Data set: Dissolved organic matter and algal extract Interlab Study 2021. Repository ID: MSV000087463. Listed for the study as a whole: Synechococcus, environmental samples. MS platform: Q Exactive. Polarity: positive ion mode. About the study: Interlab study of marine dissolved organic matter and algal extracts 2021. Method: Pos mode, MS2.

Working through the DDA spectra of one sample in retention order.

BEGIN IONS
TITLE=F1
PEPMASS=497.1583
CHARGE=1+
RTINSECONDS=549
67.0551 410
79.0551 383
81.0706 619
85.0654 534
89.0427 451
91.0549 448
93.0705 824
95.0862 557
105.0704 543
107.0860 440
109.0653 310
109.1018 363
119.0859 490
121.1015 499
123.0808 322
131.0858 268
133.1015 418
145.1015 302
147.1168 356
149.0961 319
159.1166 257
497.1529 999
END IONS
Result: Unknown.

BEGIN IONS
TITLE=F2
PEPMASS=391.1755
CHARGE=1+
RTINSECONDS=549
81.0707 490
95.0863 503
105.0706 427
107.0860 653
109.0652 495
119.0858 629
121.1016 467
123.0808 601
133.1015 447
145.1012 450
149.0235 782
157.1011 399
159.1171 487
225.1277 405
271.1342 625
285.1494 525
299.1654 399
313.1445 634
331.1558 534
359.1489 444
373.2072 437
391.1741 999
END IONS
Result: Ion C21H27O7+, likely [M+H]+ of C21H26O7; structure open.
Fragment ions: 391.1741 = C21H27O7+ (precursor) | 359.1489 = C20H23O6+ (loss of CH4O) | 331.1558 = C19H23O5+ (loss of C2H4O2) | 313.1445 = C19H21O4+ (loss of C2H6O3) | 299.1654 = C19H23O3+ (loss of C2H4O4) | 285.1494 = C18H21O3+ | 271.1342 = C17H19O3+ | 225.1277 = C16H17O+ | 159.1171 = C12H15+ | 157.1011 = C12H13+ | 149.0235 = C8H5O3+ | 145.1012 = C11H13+ | 119.0858 = C9H11+ | 109.0652 = C7H9O+ | 107.0860 = C8H11+ | 105.0706 = C8H9+ | 95.0863 = C7H11+ | 81.0707 = C6H9+

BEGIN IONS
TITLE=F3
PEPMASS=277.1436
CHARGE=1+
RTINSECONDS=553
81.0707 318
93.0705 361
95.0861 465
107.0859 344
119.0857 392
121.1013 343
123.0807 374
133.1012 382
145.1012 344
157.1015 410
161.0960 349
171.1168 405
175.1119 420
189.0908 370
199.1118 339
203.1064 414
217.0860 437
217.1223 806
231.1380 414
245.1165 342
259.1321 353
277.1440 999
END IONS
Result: Composition C16H21O4+; not identified further.
Fragment ions: 277.1440 = C16H21O4+ (precursor) | 231.1380 = C15H19O2+ (loss of CH2O2) | 217.1223 = C14H17O2+ (loss of C2H4O2) | 217.0860 = C13H13O3+ (loss of C3H8O) | 203.1064 = C13H15O2+ (loss of C3H6O2) | 199.1118 = C14H15O+ (loss of C2H6O3) | 189.0908 = C12H13O2+ (loss of C4H8O2) | 175.1119 = C12H15O+ | 171.1168 = C13H15+ | 161.0960 = C11H13O+ | 157.1015 = C12H13+ | 145.1012 = C11H13+ | 119.0857 = C9H11+ | 107.0859 = C8H11+ | 95.0861 = C7H11+ | 93.0705 = C7H9+ | 81.0707 = C6H9+

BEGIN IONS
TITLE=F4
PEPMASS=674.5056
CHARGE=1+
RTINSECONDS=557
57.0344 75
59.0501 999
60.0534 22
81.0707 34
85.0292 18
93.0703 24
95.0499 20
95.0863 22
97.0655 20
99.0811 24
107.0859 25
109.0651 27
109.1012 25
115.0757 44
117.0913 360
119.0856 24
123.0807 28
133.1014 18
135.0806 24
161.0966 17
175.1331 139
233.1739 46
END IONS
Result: C33H68O12, seen as [M+NH4]+; assigned to PPG (11), CC(O)COC(C)COC(C)COC(C)COC(C)COC(C)COC(C)COC(C)COC(C)COC(C)COC(C)CO. Likely class: Organooxygen compounds.
Ranked candidates for C33H68O12 [M+NH4]+: PPG (11), CC(O)COC(C)COC(C)COC(C)COC(C)COC(C)COC(C)COC(C)COC(C)COC(C)COC(C)CO, p=91% | other, p=9%
Fragment ions: 175.1331 = C9H19O3+ | 117.0913 = C6H13O2+ | 115.0757 = C6H11O2+ | 59.0501 = C3H7O+ | 57.0344 = C3H5O+

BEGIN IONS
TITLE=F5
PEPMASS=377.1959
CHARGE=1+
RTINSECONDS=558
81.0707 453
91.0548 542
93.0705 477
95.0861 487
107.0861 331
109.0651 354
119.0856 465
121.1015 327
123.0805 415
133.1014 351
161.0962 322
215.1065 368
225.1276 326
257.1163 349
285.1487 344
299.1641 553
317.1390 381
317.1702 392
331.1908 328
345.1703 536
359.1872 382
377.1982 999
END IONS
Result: Ion C21H29O6+, likely [M+H]+ of C21H28O6; structure open.
Ranked candidates for C21H28O6 [M+H]+: COC1C(O)(C(C)C)CC2OC23C2(C)CCC4=C(COC4=O)C2CC2OC213, p=4% | COC1C2(C(C)C)OC2C2OC23C2(C)CCC4=C(COC4=O)C2CCC13O, p=4% | COC1C2(C(C)C)OC2C2OC23C2(C)CCC4=C(COC4=O)C2COC13C, p=3% | other, p=89%
Fragment ions: 377.1982 = C21H29O6+ (precursor) | 359.1872 = C21H27O5+ (loss of H2O) | 345.1703 = C20H25O5+ (loss of CH4O) | 331.1908 = C20H27O4+ (loss of CH2O2) | 317.1390 = C18H21O5+ (loss of C3H8O) | 299.1641 = C19H23O3+ (loss of C2H6O3) | 285.1487 = C18H21O3+ (loss of C3H8O3) | 225.1276 = C16H17O+ | 215.1065 = C14H15O2+ | 161.0962 = C11H13O+ | 119.0856 = C9H11+ | 109.0651 = C7H9O+ | 107.0861 = C8H11+ | 95.0861 = C7H11+ | 93.0705 = C7H9+ | 91.0548 = C7H7+ | 81.0707 = C6H9+

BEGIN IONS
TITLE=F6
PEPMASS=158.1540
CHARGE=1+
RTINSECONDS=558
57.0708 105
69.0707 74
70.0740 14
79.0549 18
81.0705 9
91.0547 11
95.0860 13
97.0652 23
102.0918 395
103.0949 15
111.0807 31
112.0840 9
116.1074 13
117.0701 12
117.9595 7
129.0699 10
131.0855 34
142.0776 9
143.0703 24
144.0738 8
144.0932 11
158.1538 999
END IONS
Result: Ion C9H20NO+, likely [M+H]+ of C9H19NO; structure open.
Fragment ions: 158.1538 = C9H20NO+ (precursor) | 102.0918 = C5H12NO+ (loss of C4H8) | 79.0549 = C6H7+ (loss of C3H13NO) | 69.0707 = C5H9+ (loss of C4H11NO) | 57.0708 = C4H9+

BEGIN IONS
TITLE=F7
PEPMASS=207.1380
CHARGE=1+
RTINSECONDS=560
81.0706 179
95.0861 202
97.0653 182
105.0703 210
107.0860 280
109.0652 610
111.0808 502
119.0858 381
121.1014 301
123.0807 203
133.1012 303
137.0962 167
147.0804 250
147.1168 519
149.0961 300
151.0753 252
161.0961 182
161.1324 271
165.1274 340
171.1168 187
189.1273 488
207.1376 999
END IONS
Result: Composition C13H19O2+; not identified further.
Fragment ions: 207.1376 = C13H19O2+ (precursor) | 189.1273 = C13H17O+ (loss of H2O) | 171.1168 = C13H15+ (loss of 2 H2O) | 165.1274 = C11H17O+ (loss of C2H2O) | 161.1324 = C12H17+ (loss of CH2O2) | 161.0961 = C11H13O+ (loss of C2H6O) | 151.0753 = C9H11O2+ (loss of C4H8) | 149.0961 = C10H13O+ (loss of C3H6O) | 147.1168 = C11H15+ (loss of C2H4O2) | 147.0804 = C10H11O+ (loss of C3H8O) | 137.0962 = C9H13O+ (loss of C4H6O) | 119.0858 = C9H11+ (loss of C4H8O2) | 111.0808 = C7H11O+ (loss of C6H8O) | 109.0652 = C7H9O+ (loss of C6H10O) | 107.0860 = C8H11+ | 105.0703 = C8H9+ | 97.0653 = C6H9O+ | 95.0861 = C7H11+ | 81.0706 = C6H9+

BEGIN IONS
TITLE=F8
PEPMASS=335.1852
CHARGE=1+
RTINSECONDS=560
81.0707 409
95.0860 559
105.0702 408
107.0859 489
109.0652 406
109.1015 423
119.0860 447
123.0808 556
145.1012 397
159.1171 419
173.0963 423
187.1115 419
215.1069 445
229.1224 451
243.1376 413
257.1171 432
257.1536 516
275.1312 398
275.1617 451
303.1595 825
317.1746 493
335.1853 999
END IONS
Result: Composition C19H27O5+; not identified further.
Fragment ions: 335.1853 = C19H27O5+ (precursor) | 317.1746 = C19H25O4+ (loss of H2O) | 303.1595 = C18H23O4+ (loss of CH4O) | 257.1536 = C17H21O2+ (loss of C2H6O3) | 257.1171 = C16H17O3+ (loss of C3H10O2) | 229.1224 = C15H17O2+ | 215.1069 = C14H15O2+ | 187.1115 = C13H15O+ | 173.0963 = C12H13O+ | 159.1171 = C12H15+ | 145.1012 = C11H13+ | 119.0860 = C9H11+ | 109.1015 = C8H13+ | 109.0652 = C7H9O+ | 107.0859 = C8H11+ | 105.0702 = C8H9+ | 95.0860 = C7H11+ | 81.0707 = C6H9+

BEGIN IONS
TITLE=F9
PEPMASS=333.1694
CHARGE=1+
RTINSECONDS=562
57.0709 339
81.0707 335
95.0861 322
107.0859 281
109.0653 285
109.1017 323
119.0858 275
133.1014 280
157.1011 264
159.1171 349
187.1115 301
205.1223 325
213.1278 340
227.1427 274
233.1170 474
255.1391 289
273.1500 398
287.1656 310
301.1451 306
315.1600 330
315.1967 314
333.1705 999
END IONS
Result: Composition C19H25O5+; not identified further.
Fragment ions: 333.1705 = C19H25O5+ (precursor) | 315.1600 = C19H23O4+ (loss of H2O) | 301.1451 = C18H21O4+ (loss of CH4O) | 287.1656 = C18H23O3+ (loss of CH2O2) | 273.1500 = C17H21O3+ (loss of C2H4O2) | 255.1391 = C17H19O2+ (loss of C2H6O3) | 233.1170 = C14H17O3+ | 227.1427 = C16H19O+ | 213.1278 = C15H17O+ | 205.1223 = C13H17O2+ | 187.1115 = C13H15O+ | 159.1171 = C12H15+ | 157.1011 = C12H13+ | 119.0858 = C9H11+ | 109.1017 = C8H13+ | 109.0653 = C7H9O+ | 107.0859 = C8H11+ | 95.0861 = C7H11+ | 81.0707 = C6H9+ | 57.0709 = C4H9+

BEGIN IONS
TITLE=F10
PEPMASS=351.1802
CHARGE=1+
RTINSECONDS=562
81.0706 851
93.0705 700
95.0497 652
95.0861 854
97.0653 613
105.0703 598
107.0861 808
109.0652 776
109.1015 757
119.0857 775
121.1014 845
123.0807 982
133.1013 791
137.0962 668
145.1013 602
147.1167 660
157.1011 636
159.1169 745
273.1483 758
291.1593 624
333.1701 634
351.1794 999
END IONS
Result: Composition C19H27O6+; not identified further.
Fragment ions: 351.1794 = C19H27O6+ (precursor) | 333.1701 = C19H25O5+ (loss of H2O) | 291.1593 = C17H23O4+ (loss of C2H4O2) | 159.1169 = C12H15+ | 157.1011 = C12H13+ | 147.1167 = C11H15+ | 145.1013 = C11H13+ | 137.0962 = C9H13O+ | 119.0857 = C9H11+ | 109.1015 = C8H13+ | 109.0652 = C7H9O+ | 107.0861 = C8H11+ | 105.0703 = C8H9+ | 97.0653 = C6H9O+ | 95.0861 = C7H11+ | 95.0497 = C6H7O+ | 93.0705 = C7H9+ | 81.0706 = C6H9+

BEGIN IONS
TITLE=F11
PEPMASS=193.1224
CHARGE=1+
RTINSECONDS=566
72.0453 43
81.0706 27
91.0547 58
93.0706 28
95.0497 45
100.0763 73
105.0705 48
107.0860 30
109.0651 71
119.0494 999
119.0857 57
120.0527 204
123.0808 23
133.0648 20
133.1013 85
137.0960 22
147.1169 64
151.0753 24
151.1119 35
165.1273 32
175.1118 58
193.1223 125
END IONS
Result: Composition C12H17O2+; not identified further.
Fragment ions: 193.1223 = C12H17O2+ (precursor) | 175.1118 = C12H15O+ (loss of H2O) | 147.1169 = C11H15+ (loss of CH2O2) | 119.0857 = C9H11+ (loss of C3H6O2) | 119.0494 = C8H7O+ (loss of C4H10O) | 109.0651 = C7H9O+ (loss of C5H8O) | 105.0705 = C8H9+ (loss of C4H8O2) | 95.0497 = C6H7O+ (loss of C6H10O) | 91.0547 = C7H7+

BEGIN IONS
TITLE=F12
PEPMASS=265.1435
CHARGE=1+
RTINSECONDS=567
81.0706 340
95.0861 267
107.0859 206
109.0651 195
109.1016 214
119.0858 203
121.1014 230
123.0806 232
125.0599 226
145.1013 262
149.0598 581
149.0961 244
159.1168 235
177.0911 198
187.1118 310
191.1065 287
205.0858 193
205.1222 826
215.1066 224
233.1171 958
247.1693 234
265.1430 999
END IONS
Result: Composition C15H21O4+; not identified further.
Fragment ions: 265.1430 = C15H21O4+ (precursor) | 233.1171 = C14H17O3+ (loss of CH4O) | 215.1066 = C14H15O2+ (loss of CH6O2) | 205.1222 = C13H17O2+ (loss of C2H4O2) | 205.0858 = C12H13O3+ (loss of C3H8O) | 191.1065 = C12H15O2+ (loss of C3H6O2) | 187.1118 = C13H15O+ (loss of C2H6O3) | 177.0911 = C11H13O2+ (loss of C4H8O2) | 159.1168 = C12H15+ | 149.0961 = C10H13O+ | 149.0598 = C9H9O2+ | 145.1013 = C11H13+ | 125.0599 = C7H9O2+ | 119.0858 = C9H11+ | 109.1016 = C8H13+ | 109.0651 = C7H9O+ | 107.0859 = C8H11+ | 95.0861 = C7H11+ | 81.0706 = C6H9+

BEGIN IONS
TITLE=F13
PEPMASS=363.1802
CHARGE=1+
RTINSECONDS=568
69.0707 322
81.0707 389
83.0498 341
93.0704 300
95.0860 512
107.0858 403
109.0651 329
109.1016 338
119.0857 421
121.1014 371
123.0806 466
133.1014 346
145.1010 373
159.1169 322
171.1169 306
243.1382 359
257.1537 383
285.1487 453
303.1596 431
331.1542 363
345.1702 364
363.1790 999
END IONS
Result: No confident match or formula.

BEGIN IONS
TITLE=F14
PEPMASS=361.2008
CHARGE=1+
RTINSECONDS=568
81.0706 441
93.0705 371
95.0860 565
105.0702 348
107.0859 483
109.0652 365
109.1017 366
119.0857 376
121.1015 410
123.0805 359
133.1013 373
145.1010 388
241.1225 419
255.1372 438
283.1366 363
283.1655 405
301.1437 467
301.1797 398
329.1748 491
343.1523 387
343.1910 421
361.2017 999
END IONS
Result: Composition C21H29O5+; not identified further.
Fragment ions: 361.2017 = C21H29O5+ (precursor) | 343.1910 = C21H27O4+ (loss of H2O) | 329.1748 = C20H25O4+ (loss of CH4O) | 301.1797 = C19H25O3+ (loss of C2H4O2) | 301.1437 = C18H21O4+ (loss of C3H8O) | 241.1225 = C16H17O2+ | 145.1010 = C11H13+ | 119.0857 = C9H11+ | 109.1017 = C8H13+ | 109.0652 = C7H9O+ | 107.0859 = C8H11+ | 105.0702 = C8H9+ | 95.0860 = C7H11+ | 93.0705 = C7H9+ | 81.0706 = C6H9+

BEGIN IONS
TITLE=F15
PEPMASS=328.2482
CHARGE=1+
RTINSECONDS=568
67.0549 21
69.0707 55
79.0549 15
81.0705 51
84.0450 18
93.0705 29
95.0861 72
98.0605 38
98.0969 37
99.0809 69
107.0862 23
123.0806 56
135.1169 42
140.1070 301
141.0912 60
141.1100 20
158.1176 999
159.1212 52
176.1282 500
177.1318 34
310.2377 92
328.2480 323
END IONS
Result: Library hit: CC(C)CC1NC(=O)CCCCCCCC(C)OC(=O)CC1O; C18H33NO4; [M+H]+.
Fragment ions: 328.2480 = C18H34NO4+ (precursor) | 310.2377 = C18H32NO3+ (loss of H2O) | 176.1282 = C8H18NO3+ | 158.1176 = C8H16NO2+ | 140.1070 = C8H14NO+ | 135.1169 = C10H15+ | 107.0862 = C8H11+

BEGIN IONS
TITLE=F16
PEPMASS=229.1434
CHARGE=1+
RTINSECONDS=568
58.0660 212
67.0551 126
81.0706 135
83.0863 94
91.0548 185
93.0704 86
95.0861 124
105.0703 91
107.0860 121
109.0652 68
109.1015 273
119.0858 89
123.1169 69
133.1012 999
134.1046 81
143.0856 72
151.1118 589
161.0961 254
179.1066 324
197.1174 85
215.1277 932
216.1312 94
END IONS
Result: Ion C12H21O4+, likely [M+H]+ of C12H20O4; structure open.
Fragment ions: 215.1277 = C11H19O4+ (loss of CH2) | 197.1174 = C11H17O3+ (loss of CH4O) | 179.1066 = C11H15O2+ (loss of CH6O2) | 161.0961 = C11H13O+ (loss of CH8O3) | 151.1118 = C10H15O+ (loss of C2H6O3) | 143.0856 = C11H11+ (loss of CH10O4) | 123.1169 = C9H15+ | 119.0858 = C9H11+ | 109.1015 = C8H13+ | 109.0652 = C7H9O+ | 107.0860 = C8H11+ | 105.0703 = C8H9+ | 95.0861 = C7H11+ | 93.0704 = C7H9+ | 91.0548 = C7H7+ | 83.0863 = C6H11+ | 81.0706 = C6H9+ | 67.0551 = C5H7+

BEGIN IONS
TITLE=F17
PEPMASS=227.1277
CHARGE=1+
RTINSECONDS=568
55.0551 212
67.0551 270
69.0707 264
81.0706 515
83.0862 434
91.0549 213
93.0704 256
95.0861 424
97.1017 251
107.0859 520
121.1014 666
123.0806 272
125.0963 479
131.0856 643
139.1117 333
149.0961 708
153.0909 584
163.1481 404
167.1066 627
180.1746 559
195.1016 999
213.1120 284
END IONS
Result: Ion C12H19O4+, likely [M+H]+ of C12H18O4; structure open.
Fragment ions: 213.1120 = C11H17O4+ (loss of CH2) | 195.1016 = C11H15O3+ (loss of CH4O) | 167.1066 = C10H15O2+ (loss of C2H4O2) | 153.0909 = C9H13O2+ (loss of C3H6O2) | 149.0961 = C10H13O+ (loss of C2H6O3) | 139.1117 = C9H15O+ (loss of C3H4O3) | 131.0856 = C10H11+ (loss of C2H8O4) | 125.0963 = C8H13O+ | 107.0859 = C8H11+ | 97.1017 = C7H13+ | 95.0861 = C7H11+ | 93.0704 = C7H9+ | 91.0549 = C7H7+ | 83.0862 = C6H11+ | 81.0706 = C6H9+ | 69.0707 = C5H9+ | 67.0551 = C5H7+ | 55.0551 = C4H7+

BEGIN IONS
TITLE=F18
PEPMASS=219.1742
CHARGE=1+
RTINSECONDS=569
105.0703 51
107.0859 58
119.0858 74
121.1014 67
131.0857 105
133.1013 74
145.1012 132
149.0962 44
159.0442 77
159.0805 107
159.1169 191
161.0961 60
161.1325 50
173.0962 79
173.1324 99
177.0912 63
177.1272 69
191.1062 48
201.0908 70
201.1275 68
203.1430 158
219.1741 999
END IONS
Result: Composition C15H23O+; not identified further.
Fragment ions: 219.1741 = C15H23O+ (precursor) | 203.1430 = C14H19O+ (loss of CH4) | 177.1272 = C12H17O+ (loss of C3H6) | 173.1324 = C13H17+ (loss of C2H6O) | 161.1325 = C12H17+ (loss of C3H6O) | 161.0961 = C11H13O+ (loss of C4H10) | 159.1169 = C12H15+ (loss of C3H8O) | 149.0962 = C10H13O+ (loss of C5H10) | 145.1012 = C11H13+ (loss of C4H10O) | 131.0857 = C10H11+ (loss of C5H12O) | 119.0858 = C9H11+ | 107.0859 = C8H11+ | 105.0703 = C8H9+

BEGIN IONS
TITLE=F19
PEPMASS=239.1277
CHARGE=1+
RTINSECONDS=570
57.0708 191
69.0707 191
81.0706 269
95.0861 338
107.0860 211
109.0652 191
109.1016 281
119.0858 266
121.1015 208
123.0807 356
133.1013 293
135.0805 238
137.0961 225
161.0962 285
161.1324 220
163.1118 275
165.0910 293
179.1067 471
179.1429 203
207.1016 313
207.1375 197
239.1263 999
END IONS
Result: No confident match or formula.

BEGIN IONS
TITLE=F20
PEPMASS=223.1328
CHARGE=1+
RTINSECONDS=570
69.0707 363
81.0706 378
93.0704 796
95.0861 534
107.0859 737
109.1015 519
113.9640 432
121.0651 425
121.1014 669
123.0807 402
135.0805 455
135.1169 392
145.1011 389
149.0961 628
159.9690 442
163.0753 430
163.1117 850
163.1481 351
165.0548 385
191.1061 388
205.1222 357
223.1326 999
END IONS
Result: Ion C13H19O3+, likely [M+H]+ of C13H18O3; structure open.
Fragment ions: 223.1326 = C13H19O3+ (precursor) | 205.1222 = C13H17O2+ (loss of H2O) | 165.0548 = C9H9O3+ (loss of C4H10) | 163.1117 = C11H15O+ (loss of C2H4O2) | 163.0753 = C10H11O2+ (loss of C3H8O) | 149.0961 = C10H13O+ (loss of C3H6O2) | 145.1011 = C11H13+ (loss of C2H6O3) | 135.1169 = C10H15+ (loss of C3H4O3) | 135.0805 = C9H11O+ (loss of C4H8O2) | 121.0651 = C8H9O+ | 109.1015 = C8H13+ | 107.0859 = C8H11+ | 95.0861 = C7H11+ | 93.0704 = C7H9+ | 81.0706 = C6H9+ | 69.0707 = C5H9+
